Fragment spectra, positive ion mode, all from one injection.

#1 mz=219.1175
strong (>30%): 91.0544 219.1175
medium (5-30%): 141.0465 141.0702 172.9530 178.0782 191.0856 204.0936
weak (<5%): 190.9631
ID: Ion formula probably C17H15+. Another ion of the same compound would help confirm this. (p = 0.86). RT 4.5 min.
Peak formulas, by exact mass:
219.1175: C17H15+ (precursor)
204.0936: C16H12+•
191.0856: C15H11+ loss of C2H4
141.0702: C11H9+ loss of C6H6
91.0544: C7H7+

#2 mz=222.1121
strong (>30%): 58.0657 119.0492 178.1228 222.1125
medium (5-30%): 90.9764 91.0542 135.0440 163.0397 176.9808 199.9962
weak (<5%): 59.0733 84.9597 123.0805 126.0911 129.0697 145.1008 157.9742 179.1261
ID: Composition C12H16NO3+; not identified further. (p = 1.00). RT 3.1 min.
Chance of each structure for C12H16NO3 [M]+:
9% C[N+](C)(C)CC(=O)c1ccc(C(=O)O)cc1 (in silico)
7% C[N+](C)(C)C(C(=O)O)C(=O)c1ccccc1 (in silico)
84% other
Peak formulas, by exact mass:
222.1125: C12H16NO3+ (precursor)
178.1228: C11H16NO+ loss of CO2
163.0397: C9H7O3+ loss of C3H9N
145.1008: C11H13+ loss of CH3NO3
135.0440: C8H7O2+ loss of C4H9NO
129.0697: C10H9+ loss of C2H7NO3
126.0911: C7H12NO+ loss of C5H4O2
123.0805: C8H11O+ loss of C4H5NO2
119.0492: C8H7O+
91.0542: C7H7+
58.0657: C3H8N+

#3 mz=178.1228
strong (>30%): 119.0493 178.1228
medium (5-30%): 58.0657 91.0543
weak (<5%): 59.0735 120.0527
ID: Composition C11H16NO+; not identified further. (p = 1.00). RT 3.6 min.
Chance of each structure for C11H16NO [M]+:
31% (3-formylphenyl)methyl-trimethylazanium, C[N+](C)(C)Cc1cccc(C=O)c1
27% (2-formylphenyl)methyl-trimethylazanium, C[N+](C)(C)Cc1ccccc1C=O
16% trimethyl(phenacyl)azanium, C[N+](C)(C)CC(=O)c1ccccc1
4% (4-formylphenyl)methyl-trimethylazanium, C[N+](C)(C)Cc1ccc(C=O)cc1
22% other
Peak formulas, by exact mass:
178.1228: C11H16NO+ (precursor)
119.0493: C8H7O+ loss of C3H9N
91.0543: C7H7+ loss of C4H9NO
58.0657: C3H8N+

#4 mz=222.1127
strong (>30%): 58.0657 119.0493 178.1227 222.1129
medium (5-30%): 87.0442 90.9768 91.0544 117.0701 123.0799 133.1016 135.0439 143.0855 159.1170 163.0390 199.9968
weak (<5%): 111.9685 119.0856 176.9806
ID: Composition C12H16NO3+; not identified further. (p = 1.00). RT 3.5 min.
Chance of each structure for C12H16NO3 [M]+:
10% C[N+](C)(C)CC(=O)c1ccc(C(=O)O)cc1 (in silico)
10% C[N+](C)(C)C(C(=O)O)C(=O)c1ccccc1 (in silico)
80% other
Peak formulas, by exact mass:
222.1129: C12H16NO3+ (precursor)
178.1227: C11H16NO+ loss of CO2
163.0390: C9H7O3+ loss of C3H9N
143.0855: C11H11+ loss of CH5NO3
135.0439: C8H7O2+ loss of C4H9NO
133.1016: C10H13+ loss of C2H3NO3
123.0799: C8H11O+ loss of C4H5NO2
119.0856: C9H11+
119.0493: C8H7O+
117.0701: C9H9+
91.0544: C7H7+
87.0442: C4H7O2+
58.0657: C3H8N+

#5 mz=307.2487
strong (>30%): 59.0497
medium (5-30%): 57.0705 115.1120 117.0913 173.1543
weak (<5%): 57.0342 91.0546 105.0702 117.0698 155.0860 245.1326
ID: Likely formula C16H34O5 ([M+H]+, ion C16H35O5+). (p = 0.98). RT 4.4 min.
Chance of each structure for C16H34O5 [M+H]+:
30% CCCCOCC(C)OCC(C)OCC(C)OCC(C)O
24% 3-[3-[3-(3-butoxypropoxy)propoxy]propoxy]propan-1-ol, CCCCOCCCOCCCOCCCOCCCO
5% 2-[2-[2-(2-butoxypropoxy)propoxy]propoxy]propan-1-ol, CCCCOC(C)COC(C)COC(C)COC(C)CO
41% other
Peak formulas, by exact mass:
173.1543: C10H21O2+
117.0913: C6H13O2+
115.1120: C7H15O+
59.0497: C3H7O+
57.0705: C4H9+

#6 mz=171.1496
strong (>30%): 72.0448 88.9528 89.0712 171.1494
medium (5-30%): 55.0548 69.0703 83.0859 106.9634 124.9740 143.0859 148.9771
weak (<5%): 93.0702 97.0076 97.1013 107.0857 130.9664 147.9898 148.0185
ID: Composition C9H19N2O+; not identified further. (p = 0.96). RT 4.4 min.
Chance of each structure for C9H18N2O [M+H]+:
37% 3-Cyclohexyl-1,1-dimethylurea, CN(C)C(=O)NC1CCCCC1
63% other
Peak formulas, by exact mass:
171.1494: C9H19N2O+ (precursor)
107.0857: C8H11+ loss of CH8N2O
97.1013: C7H13+ loss of C2H6N2O
93.0702: C7H9+ loss of C2H10N2O
89.0712: C3H9N2O+ loss of C6H10
83.0859: C6H11+ loss of C3H8N2O
72.0448: C3H6NO+ loss of C6H13N
69.0703: C5H9+
55.0548: C4H7+

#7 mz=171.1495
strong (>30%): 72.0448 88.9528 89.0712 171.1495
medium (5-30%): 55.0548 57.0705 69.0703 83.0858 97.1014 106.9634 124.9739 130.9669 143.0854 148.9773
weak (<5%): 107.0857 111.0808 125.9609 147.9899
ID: Composition C9H19N2O+; not identified further. (p = 0.96). RT 4.0 min.
Chance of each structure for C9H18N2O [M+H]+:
37% 3-Cyclohexyl-1,1-dimethylurea, CN(C)C(=O)NC1CCCCC1
63% other
Peak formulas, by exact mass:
171.1495: C9H19N2O+ (precursor)
111.0808: C7H11O+ loss of C2H8N2
107.0857: C8H11+ loss of CH8N2O
97.1014: C7H13+ loss of C2H6N2O
89.0712: C3H9N2O+ loss of C6H10
83.0858: C6H11+ loss of C3H8N2O
72.0448: C3H6NO+ loss of C6H13N
69.0703: C5H9+
57.0705: C4H9+
55.0548: C4H7+

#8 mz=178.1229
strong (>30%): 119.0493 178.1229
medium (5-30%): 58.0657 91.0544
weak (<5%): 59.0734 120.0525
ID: Composition C11H16NO+; not identified further. Class: Benzene and substituted derivatives. (p = 1.00). RT 3.9 min.
Peak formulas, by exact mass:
178.1229: C11H16NO+ (precursor)
119.0493: C8H7O+ loss of C3H9N
91.0544: C7H7+ loss of C4H9NO
58.0657: C3H8N+

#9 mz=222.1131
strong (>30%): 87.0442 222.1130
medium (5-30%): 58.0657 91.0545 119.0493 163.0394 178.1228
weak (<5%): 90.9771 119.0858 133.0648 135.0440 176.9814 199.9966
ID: Composition C12H16NO3+; not identified further. (p = 1.00). RT 3.7 min.
Peak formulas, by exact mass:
222.1130: C12H16NO3+ (precursor)
178.1228: C11H16NO+ loss of CO2
163.0394: C9H7O3+ loss of C3H9N
135.0440: C8H7O2+ loss of C4H9NO
119.0493: C8H7O+
91.0545: C7H7+
87.0442: C4H7O2+
58.0657: C3H8N+

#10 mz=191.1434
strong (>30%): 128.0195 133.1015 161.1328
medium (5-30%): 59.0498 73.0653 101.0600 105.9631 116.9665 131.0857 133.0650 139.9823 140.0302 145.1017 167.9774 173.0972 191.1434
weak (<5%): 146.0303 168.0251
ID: Composition C13H19O+; not identified further. (p = 0.93). RT 4.3 min.
Peak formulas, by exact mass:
191.1434: C13H19O+ (precursor)
161.1328: C12H17+ loss of CH2O
145.1017: C11H13+ loss of C2H6O
133.1015: C10H13+ loss of C3H6O
133.0650: C9H9O+ loss of C4H10
131.0857: C10H11+ loss of C3H8O
73.0653: C4H9O+
59.0498: C3H7O+

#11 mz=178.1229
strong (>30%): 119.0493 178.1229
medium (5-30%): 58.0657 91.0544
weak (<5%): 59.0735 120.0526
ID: Composition C11H16NO+; not identified further. Class: Benzene and substituted derivatives. (p = 1.00). RT 4.3 min.
Chance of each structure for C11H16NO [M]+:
31% (3-formylphenyl)methyl-trimethylazanium, C[N+](C)(C)Cc1cccc(C=O)c1
27% (2-formylphenyl)methyl-trimethylazanium, C[N+](C)(C)Cc1ccccc1C=O
16% trimethyl(phenacyl)azanium, C[N+](C)(C)CC(=O)c1ccccc1
4% (4-formylphenyl)methyl-trimethylazanium, C[N+](C)(C)Cc1ccc(C=O)cc1
22% other
Peak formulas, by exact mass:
178.1229: C11H16NO+ (precursor)
119.0493: C8H7O+ loss of C3H9N
91.0544: C7H7+ loss of C4H9NO
58.0657: C3H8N+

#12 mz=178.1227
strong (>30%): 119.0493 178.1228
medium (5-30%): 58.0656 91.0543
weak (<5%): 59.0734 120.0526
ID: Composition C11H16NO+; not identified further. Class: Benzene and substituted derivatives. (p = 1.00). RT 3.2 min.
Chance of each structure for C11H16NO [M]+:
31% (3-formylphenyl)methyl-trimethylazanium, C[N+](C)(C)Cc1cccc(C=O)c1
27% (2-formylphenyl)methyl-trimethylazanium, C[N+](C)(C)Cc1ccccc1C=O
16% trimethyl(phenacyl)azanium, C[N+](C)(C)CC(=O)c1ccccc1
4% (4-formylphenyl)methyl-trimethylazanium, C[N+](C)(C)Cc1ccc(C=O)cc1
22% other
Peak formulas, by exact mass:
178.1228: C11H16NO+ (precursor)
119.0493: C8H7O+ loss of C3H9N
91.0543: C7H7+ loss of C4H9NO
58.0656: C3H8N+

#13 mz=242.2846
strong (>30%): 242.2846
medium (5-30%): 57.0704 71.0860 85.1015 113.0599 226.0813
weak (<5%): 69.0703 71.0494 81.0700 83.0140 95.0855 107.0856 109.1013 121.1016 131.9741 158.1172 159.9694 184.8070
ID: Composition C16H36N+; not identified further. (p = 1.00). RT 4.3 min.
Peak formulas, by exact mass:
242.2846: C16H36N+ (precursor)
85.1015: C6H13+
71.0860: C5H11+
69.0703: C5H9+
57.0704: C4H9+

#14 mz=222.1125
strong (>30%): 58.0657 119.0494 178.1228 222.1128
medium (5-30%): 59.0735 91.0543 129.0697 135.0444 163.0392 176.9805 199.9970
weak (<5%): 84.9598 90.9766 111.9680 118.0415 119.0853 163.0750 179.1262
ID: Composition C12H16NO3+; not identified further. (p = 1.00). RT 2.9 min.
Chance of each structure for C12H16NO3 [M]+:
9% C[N+](C)(C)CC(=O)c1ccc(C(=O)O)cc1 (in silico)
7% C[N+](C)(C)C(C(=O)O)C(=O)c1ccccc1 (in silico)
84% other
Peak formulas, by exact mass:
222.1128: C12H16NO3+ (precursor)
178.1228: C11H16NO+ loss of CO2
163.0750: C10H11O2+ loss of C2H5NO
163.0392: C9H7O3+ loss of C3H9N
135.0444: C8H7O2+ loss of C4H9NO
129.0697: C10H9+ loss of C2H7NO3
119.0494: C8H7O+
91.0543: C7H7+
58.0657: C3H8N+

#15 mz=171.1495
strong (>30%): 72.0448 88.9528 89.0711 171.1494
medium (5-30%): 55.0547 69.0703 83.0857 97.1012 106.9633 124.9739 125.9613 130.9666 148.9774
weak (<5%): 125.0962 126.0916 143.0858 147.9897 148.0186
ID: Composition C9H19N2O+; not identified further. (p = 0.96). RT 3.8 min.
Chance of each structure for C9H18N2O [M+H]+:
37% 3-Cyclohexyl-1,1-dimethylurea, CN(C)C(=O)NC1CCCCC1
63% other
Peak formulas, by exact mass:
171.1494: C9H19N2O+ (precursor)
125.0962: C8H13O+ loss of CH6N2
97.1012: C7H13+ loss of C2H6N2O
89.0711: C3H9N2O+ loss of C6H10
83.0857: C6H11+ loss of C3H8N2O
72.0448: C3H6NO+ loss of C6H13N
69.0703: C5H9+
55.0547: C4H7+

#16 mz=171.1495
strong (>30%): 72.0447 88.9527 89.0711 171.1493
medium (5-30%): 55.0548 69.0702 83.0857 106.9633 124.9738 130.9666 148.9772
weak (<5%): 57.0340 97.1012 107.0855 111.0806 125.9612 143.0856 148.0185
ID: Composition C9H19N2O+; not identified further. (p = 0.96). RT 3.6 min.
Chance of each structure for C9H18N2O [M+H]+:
37% 3-Cyclohexyl-1,1-dimethylurea, CN(C)C(=O)NC1CCCCC1
63% other
Peak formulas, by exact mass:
171.1493: C9H19N2O+ (precursor)
111.0806: C7H11O+ loss of C2H8N2
107.0855: C8H11+ loss of CH8N2O
97.1012: C7H13+ loss of C2H6N2O
89.0711: C3H9N2O+ loss of C6H10
83.0857: C6H11+ loss of C3H8N2O
72.0447: C3H6NO+ loss of C6H13N
69.0702: C5H9+
57.0340: C3H5O+
55.0548: C4H7+

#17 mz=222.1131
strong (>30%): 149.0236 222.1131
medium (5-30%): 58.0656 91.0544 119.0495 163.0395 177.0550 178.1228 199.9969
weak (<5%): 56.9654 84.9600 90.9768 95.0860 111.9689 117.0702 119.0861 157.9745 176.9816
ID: Composition C12H16NO3+; not identified further. (p = 0.99). RT 4.4 min.
Peak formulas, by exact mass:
222.1131: C12H16NO3+ (precursor)
178.1228: C11H16NO+ loss of CO2
177.0550: C10H9O3+ loss of C2H7N
163.0395: C9H7O3+ loss of C3H9N
149.0236: C8H5O3+ loss of C4H11N
119.0495: C8H7O+
91.0544: C7H7+
58.0656: C3H8N+

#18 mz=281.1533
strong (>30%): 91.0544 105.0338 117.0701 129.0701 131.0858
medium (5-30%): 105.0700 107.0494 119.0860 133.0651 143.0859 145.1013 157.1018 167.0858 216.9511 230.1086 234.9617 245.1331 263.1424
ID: Ion formula probably C19H21O2+. (p = 0.81). RT 3.8 min.
Peak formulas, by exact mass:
263.1424: C19H19O+ loss of H2O
245.1331: C19H17+ loss of 2 H2O
167.0858: C13H11+
157.1018: C12H13+
145.1013: C11H13+
143.0859: C11H11+
133.0651: C9H9O+
131.0858: C10H11+
129.0701: C10H9+
119.0860: C9H11+
117.0701: C9H9+
107.0494: C7H7O+
105.0700: C8H9+
105.0338: C7H5O+
91.0544: C7H7+

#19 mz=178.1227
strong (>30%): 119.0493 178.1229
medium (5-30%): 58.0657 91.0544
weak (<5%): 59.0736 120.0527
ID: Composition C11H16NO+; not identified further. Class: Benzene and substituted derivatives. (p = 1.00). RT 3.7 min.
Chance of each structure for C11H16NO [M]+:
31% (3-formylphenyl)methyl-trimethylazanium, C[N+](C)(C)Cc1cccc(C=O)c1
27% (2-formylphenyl)methyl-trimethylazanium, C[N+](C)(C)Cc1ccccc1C=O
16% trimethyl(phenacyl)azanium, C[N+](C)(C)CC(=O)c1ccccc1
4% (4-formylphenyl)methyl-trimethylazanium, C[N+](C)(C)Cc1ccc(C=O)cc1
22% other
Peak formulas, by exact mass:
178.1229: C11H16NO+ (precursor)
119.0493: C8H7O+ loss of C3H9N
91.0544: C7H7+ loss of C4H9NO
58.0657: C3H8N+

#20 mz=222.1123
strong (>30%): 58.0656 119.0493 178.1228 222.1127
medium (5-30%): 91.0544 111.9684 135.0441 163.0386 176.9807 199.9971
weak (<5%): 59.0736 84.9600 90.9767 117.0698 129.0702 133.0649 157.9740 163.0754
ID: Composition C12H16NO3+; not identified further. (p = 1.00). RT 3.3 min.
Chance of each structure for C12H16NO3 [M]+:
10% C[N+](C)(C)CC(=O)c1ccc(C(=O)O)cc1 (in silico)
10% C[N+](C)(C)C(C(=O)O)C(=O)c1ccccc1 (in silico)
80% other
Peak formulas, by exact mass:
222.1127: C12H16NO3+ (precursor)
178.1228: C11H16NO+ loss of CO2
163.0754: C10H11O2+ loss of C2H5NO
163.0386: C9H7O3+ loss of C3H9N
135.0441: C8H7O2+ loss of C4H9NO
133.0649: C9H9O+ loss of C3H7NO2
129.0702: C10H9+ loss of C2H7NO3
119.0493: C8H7O+
117.0698: C9H9+
91.0544: C7H7+
58.0656: C3H8N+

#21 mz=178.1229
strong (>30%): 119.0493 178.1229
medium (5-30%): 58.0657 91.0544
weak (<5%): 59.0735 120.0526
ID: Composition C11H16NO+; not identified further. (p = 1.00). RT 4.1 min.
Peak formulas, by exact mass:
178.1229: C11H16NO+ (precursor)
119.0493: C8H7O+ loss of C3H9N
91.0544: C7H7+ loss of C4H9NO
58.0657: C3H8N+

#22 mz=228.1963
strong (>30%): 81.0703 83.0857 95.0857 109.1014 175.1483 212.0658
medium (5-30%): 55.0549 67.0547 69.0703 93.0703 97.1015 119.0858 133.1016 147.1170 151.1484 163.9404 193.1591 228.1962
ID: Composition C13H26NO2+; not identified further. Class: Fatty Acyls. (p = 1.00). RT 4.0 min.
Peak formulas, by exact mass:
228.1962: C13H26NO2+ (precursor)
193.1591: C13H21O+ loss of H2O + NH3
175.1483: C13H19+ loss of 2 H2O + NH3
151.1484: C11H19+ loss of C2H7NO2
147.1170: C11H15+ loss of C2H11NO2
133.1016: C10H13+ loss of C3H13NO2
119.0858: C9H11+
109.1014: C8H13+
97.1015: C7H13+
95.0857: C7H11+
93.0703: C7H9+
83.0857: C6H11+
81.0703: C6H9+
69.0703: C5H9+
67.0547: C5H7+
55.0549: C4H7+

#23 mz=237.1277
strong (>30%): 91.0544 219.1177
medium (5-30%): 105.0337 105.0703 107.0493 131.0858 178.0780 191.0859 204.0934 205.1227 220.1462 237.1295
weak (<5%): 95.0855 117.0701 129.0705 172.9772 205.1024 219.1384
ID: Composition C17H17O+; not identified further. (p = 1.00). RT 4.4 min.
Peak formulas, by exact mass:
237.1295: C17H17O+ (precursor)
219.1177: C17H15+ loss of H2O
205.1024: C16H13+ loss of CH4O
204.0934: C16H12+•
191.0859: C15H11+ loss of C2H6O
131.0858: C10H11+
107.0493: C7H7O+
105.0703: C8H9+
105.0337: C7H5O+
91.0544: C7H7+

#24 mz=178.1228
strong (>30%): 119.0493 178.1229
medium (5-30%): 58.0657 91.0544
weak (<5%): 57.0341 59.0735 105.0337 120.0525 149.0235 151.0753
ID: Composition C11H16NO+; not identified further. Class: Benzene and substituted derivatives. (p = 1.00). RT 4.5 min.
Chance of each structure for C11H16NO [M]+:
31% (3-formylphenyl)methyl-trimethylazanium, C[N+](C)(C)Cc1cccc(C=O)c1
27% (2-formylphenyl)methyl-trimethylazanium, C[N+](C)(C)Cc1ccccc1C=O
16% trimethyl(phenacyl)azanium, C[N+](C)(C)CC(=O)c1ccccc1
4% (4-formylphenyl)methyl-trimethylazanium, C[N+](C)(C)Cc1ccc(C=O)cc1
22% other
Peak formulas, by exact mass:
178.1229: C11H16NO+ (precursor)
119.0493: C8H7O+ loss of C3H9N
105.0337: C7H5O+ loss of C4H11N
91.0544: C7H7+ loss of C4H9NO
58.0657: C3H8N+
57.0341: C3H5O+

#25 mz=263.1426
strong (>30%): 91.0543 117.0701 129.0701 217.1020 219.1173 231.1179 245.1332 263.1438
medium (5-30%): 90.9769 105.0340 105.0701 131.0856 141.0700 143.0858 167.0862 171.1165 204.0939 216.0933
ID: Composition C19H19O+; not identified further. (p = 1.00). RT 4.3 min.
Peak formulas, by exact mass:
263.1438: C19H19O+ (precursor)
245.1332: C19H17+ loss of H2O
231.1179: C18H15+ loss of CH4O
219.1173: C17H15+ loss of C2H4O
217.1020: C17H13+ loss of C2H6O
216.0933: C17H12+•
204.0939: C16H12+•
171.1165: C13H15+ loss of C6H4O
167.0862: C13H11+ loss of C6H8O
143.0858: C11H11+
141.0700: C11H9+
131.0856: C10H11+
129.0701: C10H9+
117.0701: C9H9+
105.0701: C8H9+
105.0340: C7H5O+
91.0543: C7H7+

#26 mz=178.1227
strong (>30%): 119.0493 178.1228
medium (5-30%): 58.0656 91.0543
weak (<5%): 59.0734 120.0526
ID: Composition C11H16NO+; not identified further. Class: Benzene and substituted derivatives. (p = 1.00). RT 3.0 min.
Peak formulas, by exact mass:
178.1228: C11H16NO+ (precursor)
119.0493: C8H7O+ loss of C3H9N
91.0543: C7H7+ loss of C4H9NO
58.0656: C3H8N+

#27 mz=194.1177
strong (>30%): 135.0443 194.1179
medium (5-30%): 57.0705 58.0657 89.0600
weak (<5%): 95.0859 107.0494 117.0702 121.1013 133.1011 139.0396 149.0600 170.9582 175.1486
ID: Composition C11H16NO2+; not identified further. (p = 1.00). RT 4.1 min.
Chance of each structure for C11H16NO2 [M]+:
15% (4-carboxyphenyl)methyl-trimethylazanium, C[N+](C)(C)Cc1ccc(C(=O)O)cc1
85% other
Peak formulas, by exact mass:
194.1179: C11H16NO2+ (precursor)
135.0443: C8H7O2+ loss of C3H9N
107.0494: C7H7O+ loss of C4H9NO
58.0657: C3H8N+
57.0705: C4H9+

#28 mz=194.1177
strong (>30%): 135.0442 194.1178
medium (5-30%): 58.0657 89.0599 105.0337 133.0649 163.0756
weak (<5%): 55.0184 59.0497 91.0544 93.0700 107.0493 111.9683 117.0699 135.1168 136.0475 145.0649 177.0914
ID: Likely formula C11H15NO2 ([M+H]+, ion C11H16NO2+). (p = 1.00). RT 4.3 min.
Chance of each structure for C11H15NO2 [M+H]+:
27% 3,4-Methylenedioxy-N-methylamphetamine (MDMA), CNC(C)Cc1ccc2c(c1)OCO2
5% 1-(1,3-benzodioxol-4-yl)-N-methylpropan-2-amine, CNC(C)Cc1cccc2c1OCO2
68% other
Peak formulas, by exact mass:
194.1178: C11H16NO2+ (precursor)
177.0914: C11H13O2+ loss of NH3
163.0756: C10H11O2+ loss of CH5N
145.0649: C10H9O+ loss of CH7NO
135.1168: C10H15+ loss of CHNO2
135.0442: C8H7O2+ loss of C3H9N
133.0649: C9H9O+ loss of C2H7NO
117.0699: C9H9+ loss of C2H7NO2
107.0493: C7H7O+ loss of C4H9NO
105.0337: C7H5O+ loss of C4H11NO
91.0544: C7H7+
59.0497: C3H7O+
58.0657: C3H8N+
55.0184: C3H3O+

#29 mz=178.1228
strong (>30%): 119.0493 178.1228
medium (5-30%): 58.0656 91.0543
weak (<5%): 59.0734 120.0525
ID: Composition C11H16NO+; not identified further. Class: Benzene and substituted derivatives. (p = 1.00). RT 3.4 min.
Peak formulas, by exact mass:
178.1228: C11H16NO+ (precursor)
119.0493: C8H7O+ loss of C3H9N
91.0543: C7H7+ loss of C4H9NO
58.0656: C3H8N+

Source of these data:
Sample origin: Homo sapiens
Acquired on: Q Exactive
Material: standard mix of compounds
Run type: standard
Method: C18 positive ESI, Q Exactive
Dataset: Amerindians UrbanizationGradient
Accession: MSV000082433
